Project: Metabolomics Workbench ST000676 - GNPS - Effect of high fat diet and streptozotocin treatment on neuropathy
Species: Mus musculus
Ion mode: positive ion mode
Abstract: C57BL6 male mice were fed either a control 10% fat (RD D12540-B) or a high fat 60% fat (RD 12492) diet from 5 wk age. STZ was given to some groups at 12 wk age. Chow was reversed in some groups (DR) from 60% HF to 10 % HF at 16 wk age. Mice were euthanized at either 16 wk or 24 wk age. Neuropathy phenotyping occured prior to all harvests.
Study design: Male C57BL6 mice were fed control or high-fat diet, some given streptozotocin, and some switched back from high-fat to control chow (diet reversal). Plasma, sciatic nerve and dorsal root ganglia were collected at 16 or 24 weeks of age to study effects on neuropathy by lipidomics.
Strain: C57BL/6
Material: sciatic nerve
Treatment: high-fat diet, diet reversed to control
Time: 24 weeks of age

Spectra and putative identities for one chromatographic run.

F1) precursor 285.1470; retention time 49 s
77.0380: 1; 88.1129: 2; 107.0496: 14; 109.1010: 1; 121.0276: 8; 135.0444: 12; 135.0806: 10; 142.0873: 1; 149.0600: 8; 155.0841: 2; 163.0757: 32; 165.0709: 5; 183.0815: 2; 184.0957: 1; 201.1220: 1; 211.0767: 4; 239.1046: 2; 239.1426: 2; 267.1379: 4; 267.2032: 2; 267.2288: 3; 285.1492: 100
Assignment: Ion C18H21O3+, likely [M+H]+ of C18H20O3; structure open.
Ranked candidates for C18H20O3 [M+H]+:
0.15 1,2-bis(4-ethoxyphenyl)ethanone, CCOc1ccc(CC(=O)c2ccc(OCC)cc2)cc1
0.09 2,2-bis(4-ethoxyphenyl)acetaldehyde, CCOc1ccc(C(C=O)c2ccc(OCC)cc2)cc1
0.76 not listed
Peak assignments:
285.1492 C18H21O3+ precursor
267.1379 C18H19O2+ (loss of H2O)
239.1426 C17H19O+ (loss of CH2O2)
211.0767 C14H11O2+ (loss of C4H10O)
183.0815 C13H11O+ (loss of C5H10O2)
163.0757 C10H11O2+ (loss of C8H10O)
149.0600 C9H9O2+ (loss of C9H12O)
135.0806 C9H11O+ (loss of C9H10O2)
135.0444 C8H7O2+ (loss of C10H14O)
121.0276 C7H5O2+ (loss of C11H16O)
107.0496 C7H7O+ (loss of C11H14O2)
77.0380 C6H5+

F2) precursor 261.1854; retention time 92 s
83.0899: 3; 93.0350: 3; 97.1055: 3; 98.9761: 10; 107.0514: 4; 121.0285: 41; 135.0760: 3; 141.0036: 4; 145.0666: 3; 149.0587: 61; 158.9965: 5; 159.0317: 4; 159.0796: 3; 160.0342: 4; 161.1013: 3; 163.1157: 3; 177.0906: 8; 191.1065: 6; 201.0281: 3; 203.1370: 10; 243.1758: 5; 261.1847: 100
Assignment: Ion formula C17H25O2+; adduct and structure open.
Peak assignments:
261.1847 C17H25O2+ precursor
243.1758 C17H23O+ (loss of H2O)
191.1065 C12H15O2+ (loss of C5H10)
177.0906 C11H13O2+ (loss of C6H12)
159.0796 C11H11O+ (loss of C6H14O)
149.0587 C9H9O2+ (loss of C8H16)
121.0285 C7H5O2+ (loss of C10H20)

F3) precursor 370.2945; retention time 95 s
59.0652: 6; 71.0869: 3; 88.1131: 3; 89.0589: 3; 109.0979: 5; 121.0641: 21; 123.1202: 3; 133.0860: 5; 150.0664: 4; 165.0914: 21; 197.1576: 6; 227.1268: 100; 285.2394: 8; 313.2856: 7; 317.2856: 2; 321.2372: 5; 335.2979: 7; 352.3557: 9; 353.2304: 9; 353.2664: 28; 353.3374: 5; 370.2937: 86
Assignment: Ion formula C21H40NO4+; adduct and structure open.
Ranked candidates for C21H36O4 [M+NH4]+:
0.08 2-[2-[2-(4-nonylphenoxy)ethoxy]ethoxy]ethanol, CCCCCCCCCc1ccc(OCCOCCOCCO)cc1
0.07 CCCCCCC(C)(C)c1ccc(OCCOCCOCCO)cc1
0.85 not listed
Peak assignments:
370.2937 C21H40NO4+ precursor
353.2664 C21H37O4+ (loss of NH3)
227.1268 C12H19O4+ (loss of C9H21N)
165.0914 C10H13O2+
121.0641 C8H9O+

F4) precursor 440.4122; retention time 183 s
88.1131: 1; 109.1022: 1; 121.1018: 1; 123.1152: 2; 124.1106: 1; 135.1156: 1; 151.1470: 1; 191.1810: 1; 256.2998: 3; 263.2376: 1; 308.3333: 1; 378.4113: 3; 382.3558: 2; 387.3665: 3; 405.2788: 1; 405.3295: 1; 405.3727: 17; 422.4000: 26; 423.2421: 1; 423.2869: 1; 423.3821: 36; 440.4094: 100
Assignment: Ion formula C27H54NO3+; adduct and structure open.
Peak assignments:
440.4094 C27H54NO3+ precursor
423.3821 C27H51O3+ (loss of NH3)
422.4000 C27H52NO2+ (loss of H2O)
405.3727 C27H49O2+ (loss of H2O + NH3)
378.4113 C26H52N+ (loss of CH2O3)
256.2998 C17H38N+ (loss of C10H16O3)

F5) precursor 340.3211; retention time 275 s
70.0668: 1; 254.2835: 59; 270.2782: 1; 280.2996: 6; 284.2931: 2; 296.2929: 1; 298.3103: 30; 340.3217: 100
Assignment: Tentative composition C21H42NO2+.
Peak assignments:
340.3217 C21H42NO2+ precursor
298.3103 C19H40NO+ (loss of C2H2O)
280.2996 C19H38N+ (loss of C2H4O2)
254.2835 C17H36N+ (loss of C4H6O2)

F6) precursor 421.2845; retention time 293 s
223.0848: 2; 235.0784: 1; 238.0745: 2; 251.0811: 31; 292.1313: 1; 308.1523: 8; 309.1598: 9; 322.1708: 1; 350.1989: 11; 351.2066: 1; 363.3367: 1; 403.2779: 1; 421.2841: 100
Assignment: Ion C27H37N2O2+, likely [M+H]+ of C27H36N2O2; structure open. Likely class: Anthracenes.
Ranked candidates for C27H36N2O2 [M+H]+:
0.14 CCCCCCCCNc1ccc(NCCCCC)c2c1C(=O)c1ccccc1C2=O (in silico)
0.06 1-(2-ethylhexylamino)-4-(pentylamino)anthracene-9,10-dione, CCCCCNc1ccc(NCC(CC)CCCC)c2c1C(=O)c1ccccc1C2=O
0.04 CCCCC(CC)CNc1ccc(NCCC(C)C)c2c1C(=O)c1ccccc1C2=O
0.76 not listed
Peak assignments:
421.2841 C27H37N2O2+ precursor
350.1989 C22H26N2O2+•
309.1598 C19H21N2O2+ (loss of C8H16)
308.1523 C19H20N2O2+•
251.0811 C15H11N2O2+ (loss of C12H26)

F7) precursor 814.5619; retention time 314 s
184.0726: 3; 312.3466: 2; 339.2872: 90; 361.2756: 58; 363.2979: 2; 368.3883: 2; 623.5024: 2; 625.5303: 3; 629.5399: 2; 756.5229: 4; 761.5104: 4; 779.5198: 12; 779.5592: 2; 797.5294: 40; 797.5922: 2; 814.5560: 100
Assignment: Ion formula C44H81NO10P+; adduct and structure open. Likely class: Glycerophospholipids.
Peak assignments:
814.5560 C44H81NO10P+ precursor
797.5294 C44H78O10P+ (loss of NH3)
779.5198 C44H76O9P+ (loss of H2O + NH3)
761.5104 C44H74O8P+ (loss of 2 H2O + NH3)
339.2872 C21H39O3+

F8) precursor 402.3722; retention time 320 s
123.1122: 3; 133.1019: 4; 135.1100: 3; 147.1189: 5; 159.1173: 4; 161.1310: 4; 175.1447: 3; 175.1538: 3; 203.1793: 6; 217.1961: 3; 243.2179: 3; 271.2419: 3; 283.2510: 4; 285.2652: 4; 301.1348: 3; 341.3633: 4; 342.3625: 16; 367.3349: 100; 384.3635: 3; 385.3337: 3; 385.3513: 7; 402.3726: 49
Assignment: Ion formula C27H48NO+; adduct and structure open.
Peak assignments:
402.3726 C27H48NO+ precursor
367.3349 C27H43+ (loss of H2O + NH3)
203.1793 C15H23+ (loss of C12H25NO)

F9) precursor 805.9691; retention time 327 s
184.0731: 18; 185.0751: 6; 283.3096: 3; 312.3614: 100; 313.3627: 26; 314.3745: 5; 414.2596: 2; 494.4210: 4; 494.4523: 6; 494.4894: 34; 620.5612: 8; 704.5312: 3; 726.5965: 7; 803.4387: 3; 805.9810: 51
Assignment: Unknown.

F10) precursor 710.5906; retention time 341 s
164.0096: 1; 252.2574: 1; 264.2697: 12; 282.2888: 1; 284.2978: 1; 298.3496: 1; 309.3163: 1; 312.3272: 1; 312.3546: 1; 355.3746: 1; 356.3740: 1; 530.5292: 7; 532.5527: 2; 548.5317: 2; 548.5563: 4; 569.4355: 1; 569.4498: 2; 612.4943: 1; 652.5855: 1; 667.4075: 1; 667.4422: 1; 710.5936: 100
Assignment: Ion C42H80NO7+, likely [M+H-H2O]+ of C42H81NO8; structure open.
Peak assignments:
710.5936 C42H80NO7+ precursor
652.5855 C40H78NO5+ (loss of C2H2O2)
548.5317 C40H68+•
530.5292 C36H68NO+ (loss of C6H12O6)
312.3272 C20H42NO+
309.3163 C21H41O+
264.2697 C18H34N+

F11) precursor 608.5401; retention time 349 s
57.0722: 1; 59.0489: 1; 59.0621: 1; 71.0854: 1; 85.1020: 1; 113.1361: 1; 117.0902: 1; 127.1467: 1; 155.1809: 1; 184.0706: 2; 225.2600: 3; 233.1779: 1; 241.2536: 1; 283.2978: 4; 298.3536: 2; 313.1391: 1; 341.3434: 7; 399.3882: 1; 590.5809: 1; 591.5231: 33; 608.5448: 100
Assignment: Ion C34H74NO7+, likely [M+NH4]+ of C34H70O7; structure open. Likely class: Organooxygen compounds.
Ranked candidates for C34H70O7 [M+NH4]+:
0.21 CCCCCCCCCCCCCCCCOCC(C)OCC(C)OCC(C)OCC(C)OCC(C)OCC(C)O (in silico)
0.79 not listed
Peak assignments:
608.5448 C34H74NO7+ precursor
591.5231 C34H71O7+ (loss of NH3)
283.2978 C19H39O+

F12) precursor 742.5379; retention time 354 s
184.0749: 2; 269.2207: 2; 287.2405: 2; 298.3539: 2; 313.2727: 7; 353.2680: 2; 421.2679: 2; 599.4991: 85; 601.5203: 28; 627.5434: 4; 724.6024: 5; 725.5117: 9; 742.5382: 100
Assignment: PE 36:3, C41H76NO8P, [M+H]+; phosphatidylethanolamine by its class-specific fragments.
Peak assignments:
742.5382 C41H77NO8P+ precursor
725.5117 C41H74O8P+ (loss of NH3)
601.5203 C39H69O4+ (loss of C2H8NO4P)
313.2727 C19H37O3+

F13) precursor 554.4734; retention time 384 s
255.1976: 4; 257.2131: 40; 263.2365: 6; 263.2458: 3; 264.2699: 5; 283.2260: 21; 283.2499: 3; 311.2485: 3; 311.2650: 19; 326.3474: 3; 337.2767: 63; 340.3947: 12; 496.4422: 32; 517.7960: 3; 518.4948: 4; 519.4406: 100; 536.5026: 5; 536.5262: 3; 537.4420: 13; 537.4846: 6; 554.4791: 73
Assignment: Ion formula C33H64NO5+; adduct and structure open. Likely class: Glycerolipids.
Peak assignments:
554.4791 C33H64NO5+ precursor
519.4406 C33H59O4+ (loss of H2O + NH3)
340.3947 C23H50N+
283.2260 C17H31O3+
264.2699 C18H34N+
263.2365 C18H31O+
257.2131 C18H27N+•

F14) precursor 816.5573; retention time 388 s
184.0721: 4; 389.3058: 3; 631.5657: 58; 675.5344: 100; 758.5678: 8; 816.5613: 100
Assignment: [M+H]+ of PE 42:8, C47H78NO8P (rule-based lipid annotation).
Peak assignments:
816.5613 C47H79NO8P+ precursor
675.5344 C45H71O4+ (loss of C2H8NO4P)
631.5657 C41H75O4+ (loss of C6H4NO4P)

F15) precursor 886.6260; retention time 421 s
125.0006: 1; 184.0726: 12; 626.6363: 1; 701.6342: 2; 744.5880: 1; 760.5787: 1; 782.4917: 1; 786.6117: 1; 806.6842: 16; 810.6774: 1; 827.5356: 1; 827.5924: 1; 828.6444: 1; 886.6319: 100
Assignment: PC 44:8, C52H88NO8P, [M+H]+; phosphatidylcholine by its class-specific fragments.
Peak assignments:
886.6319 C52H89NO8P+ precursor
827.5924 C50H84O7P+ (loss of C2H5NO)
760.5787 C49H79NO3P+ (loss of C3H10O5)
184.0726 C5H15NO4P+
125.0006 C2H6O4P+

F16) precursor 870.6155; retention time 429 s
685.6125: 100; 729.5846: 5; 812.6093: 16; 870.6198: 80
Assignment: Ion formula C48H89NO10P+; adduct and structure open. Likely class: Glycerophospholipids.
Peak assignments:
870.6198 C48H89NO10P+ precursor
685.6125 C45H81O4+ (loss of C3H8NO6P)

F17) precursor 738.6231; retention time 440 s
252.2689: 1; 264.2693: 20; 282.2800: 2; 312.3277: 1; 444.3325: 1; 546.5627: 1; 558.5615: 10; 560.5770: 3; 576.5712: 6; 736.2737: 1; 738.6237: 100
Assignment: Ion formula C44H84NO7+; adduct and structure open. Likely class: Sphingolipids.
Peak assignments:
738.6237 C44H84NO7+ precursor
576.5712 C38H74NO2+ (loss of C6H10O5)
560.5770 C38H74NO+ (loss of C6H10O6)
558.5615 C38H72NO+ (loss of C6H12O6)
546.5627 C37H72NO+ (loss of C7H12O6)
282.2800 C18H36NO+
264.2693 C18H34N+
252.2689 C17H34N+

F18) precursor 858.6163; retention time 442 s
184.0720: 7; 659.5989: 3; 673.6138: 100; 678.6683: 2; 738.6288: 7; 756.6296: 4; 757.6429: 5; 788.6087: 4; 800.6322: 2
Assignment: [M+H]+ of PS 41:2, C47H88NO10P (rule-based lipid annotation). Sum composition; the individual chains are not resolved.
Peak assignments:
673.6138 C44H81O4+ (loss of C3H8NO6P)

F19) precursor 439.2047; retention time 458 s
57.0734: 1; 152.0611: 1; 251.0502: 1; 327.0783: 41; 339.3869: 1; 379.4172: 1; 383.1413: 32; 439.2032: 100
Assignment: Ion C26H32O4P+, likely [M+H]+ of C26H31O4P; structure open.
Ranked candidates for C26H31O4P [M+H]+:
0.16 bis(4-tert-butylphenyl) phenyl phosphate, CC(C)(C)c1ccc(OP(=O)(Oc2ccccc2)Oc2ccc(C(C)(C)C)cc2)cc1
0.15 bis(2-tert-butylphenyl) phenyl phosphate, CC(C)(C)c1ccccc1OP(=O)(Oc1ccccc1)Oc1ccccc1C(C)(C)C
0.05 (2,4-ditert-butylphenyl) diphenyl phosphate, CC(C)(C)c1ccc(OP(=O)(Oc2ccccc2)Oc2ccccc2)c(C(C)(C)C)c1
0.03 bis(3-tert-butylphenyl) phenyl phosphate, CC(C)(C)c1cccc(OP(=O)(Oc2ccccc2)Oc2cccc(C(C)(C)C)c2)c1
0.61 not listed
Peak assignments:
439.2032 C26H32O4P+ precursor
383.1413 C22H24O4P+ (loss of C4H8)
327.0783 C18H16O4P+ (loss of C8H16)

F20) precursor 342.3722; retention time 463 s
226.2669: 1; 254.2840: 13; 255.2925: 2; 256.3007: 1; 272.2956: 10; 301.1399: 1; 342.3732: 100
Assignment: Ion formula C22H48NO+; adduct and structure open.
Peak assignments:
342.3732 C22H48NO+ precursor
272.2956 C17H38NO+ (loss of C5H10)
256.3007 C17H38N+ (loss of C5H10O)
254.2840 C17H36N+ (loss of C5H12O)

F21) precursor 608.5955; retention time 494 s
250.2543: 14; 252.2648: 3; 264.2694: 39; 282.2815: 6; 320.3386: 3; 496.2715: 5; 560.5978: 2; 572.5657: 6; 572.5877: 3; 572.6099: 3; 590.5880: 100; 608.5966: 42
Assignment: Fragments are those of a ceramide. Mass fits Cer 39:1;O2, C39H77NO3, as [M+H]+.
Peak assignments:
608.5966 C39H78NO3+ precursor
590.5880 C39H76NO2+ (loss of H2O)
264.2694 C18H34N+
250.2543 C17H32N+

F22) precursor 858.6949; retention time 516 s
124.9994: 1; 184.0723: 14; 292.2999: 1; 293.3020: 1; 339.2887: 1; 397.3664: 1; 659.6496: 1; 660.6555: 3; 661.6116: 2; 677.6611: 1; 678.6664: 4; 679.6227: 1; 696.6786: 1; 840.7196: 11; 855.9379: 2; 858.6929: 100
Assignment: Fragments are those of a phosphatidylcholine. Mass fits PC 41:1, C49H96NO8P, as [M+H]+.
Peak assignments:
858.6929 C49H97NO8P+ precursor
677.6611 C48H85O+ (loss of CH12NO7P)
661.6116 C43H81O4+ (loss of C6H16NO4P)
397.3664 C25H49O3+
339.2887 C21H39O3+
292.2999 C20H38N+
184.0723 C5H15NO4P+
124.9994 C2H6O4P+

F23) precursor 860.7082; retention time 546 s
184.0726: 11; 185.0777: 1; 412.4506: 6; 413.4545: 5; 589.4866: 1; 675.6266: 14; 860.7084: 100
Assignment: Level 3: PC 41:0 | C49H98NO8P | [M+H]+.
Peak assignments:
860.7084 C49H99NO8P+ precursor
675.6266 C44H83O4+ (loss of C5H16NO4P)
412.4506 C27H58NO+
184.0726 C5H15NO4P+

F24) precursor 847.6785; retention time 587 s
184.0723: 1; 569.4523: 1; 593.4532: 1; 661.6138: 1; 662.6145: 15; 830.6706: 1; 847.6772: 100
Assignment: Tentative composition C53H92NaO6+.

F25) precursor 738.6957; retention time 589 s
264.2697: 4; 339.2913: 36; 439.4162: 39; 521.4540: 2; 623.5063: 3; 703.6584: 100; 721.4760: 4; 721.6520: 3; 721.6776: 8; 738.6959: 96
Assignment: Ion formula C46H92NO5+; adduct and structure open. Likely class: Glycerolipids.
Peak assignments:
738.6959 C46H92NO5+ precursor
703.6584 C46H87O4+ (loss of H2O + NH3)
439.4162 C28H55O3+
264.2697 C18H34N+

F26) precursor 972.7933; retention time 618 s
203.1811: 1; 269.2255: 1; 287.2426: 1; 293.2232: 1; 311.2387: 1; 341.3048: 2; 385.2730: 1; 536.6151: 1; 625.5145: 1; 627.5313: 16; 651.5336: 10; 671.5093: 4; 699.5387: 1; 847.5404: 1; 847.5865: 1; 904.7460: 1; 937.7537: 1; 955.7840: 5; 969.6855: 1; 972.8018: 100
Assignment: Ion formula C63H106NO6+; adduct and structure open. Likely class: Glycerolipids.
Peak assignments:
972.8018 C63H106NO6+ precursor
699.5387 C47H71O4+
671.5093 C41H69NO6+•
651.5336 C43H71O4+
627.5313 C41H71O4+
536.6151 C37H78N+
385.2730 C25H37O3+
341.3048 C21H41O3+
311.2387 C22H31O+

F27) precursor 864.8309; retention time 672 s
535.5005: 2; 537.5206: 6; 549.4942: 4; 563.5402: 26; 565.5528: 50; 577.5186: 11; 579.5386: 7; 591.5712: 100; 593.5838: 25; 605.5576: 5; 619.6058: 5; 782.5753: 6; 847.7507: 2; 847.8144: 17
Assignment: Level 3: C55H106O5 | [M+NH4]+ | TG O-52:1 or isomer. Only the total of carbons and double bonds is known. Belongs to ether triacylglycerol.
Peak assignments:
619.6058 C41H79O3+
591.5712 C39H75O3+
565.5528 C37H73O3+
537.5206 C35H69O3+

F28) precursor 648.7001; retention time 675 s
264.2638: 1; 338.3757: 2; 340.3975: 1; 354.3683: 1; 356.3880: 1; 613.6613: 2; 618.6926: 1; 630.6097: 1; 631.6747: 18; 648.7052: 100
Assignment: Ion formula C44H90NO+; adduct and structure open.
Peak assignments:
648.7052 C44H90NO+ precursor
631.6747 C44H87O+ (loss of NH3)
613.6613 C44H85+ (loss of H2O + NH3)
356.3880 C23H50NO+
